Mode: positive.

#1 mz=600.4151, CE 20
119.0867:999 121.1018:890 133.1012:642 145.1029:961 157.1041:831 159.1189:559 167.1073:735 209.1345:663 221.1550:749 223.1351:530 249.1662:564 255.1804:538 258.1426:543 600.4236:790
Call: Unknown. Observed at 2.6 min.

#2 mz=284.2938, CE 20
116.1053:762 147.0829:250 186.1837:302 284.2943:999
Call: Composition C18H38NO+; not identified further. Observed at 2.8 min.
Annotated peaks: 284.2943: C18H38NO+ (precursor); 186.1837: C11H24NO+ (loss of C7H14); 116.1053: C6H14NO+
Ranked candidates for C18H37NO [M+H]+: N-dodecylhexanamide, CCCCCCCCCCCCNC(=O)CCCCC (0.05); 4-methyl-N-(10-methylundecyl)pentanamide, CC(C)CCCCCCCCCNC(=O)CCC(C)C (0.04); N-ethylpalmitamide, CCCCCCCCCCCCCCCC(=O)NCC (0.04); N-dodecyl-4-methylpentanamide, CCCCCCCCCCCCNC(=O)CCC(C)C (0.03); other (0.84)

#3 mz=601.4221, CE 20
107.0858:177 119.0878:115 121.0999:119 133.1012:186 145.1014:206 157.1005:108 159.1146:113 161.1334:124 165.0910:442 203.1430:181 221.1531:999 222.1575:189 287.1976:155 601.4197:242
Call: Composition C40H57O4+; not identified further. Observed at 2.9 min.
Annotated peaks: 601.4197: C40H57O4+ (precursor); 287.1976: C19H27O2+; 221.1531: C14H21O2+; 203.1430: C14H19O+; 165.0910: C10H13O2+; 161.1334: C12H17+; 157.1005: C12H13+; 145.1014: C11H13+; 133.1012: C10H13+; 121.0999: C9H13+; 107.0858: C8H11+

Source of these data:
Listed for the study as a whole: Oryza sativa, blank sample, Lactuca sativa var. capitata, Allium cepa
Mass spectrometer: Waters Xevo G2 Q-Tof
This injection: tissue: shoot system; organism: Houttuynia cordata
Dataset: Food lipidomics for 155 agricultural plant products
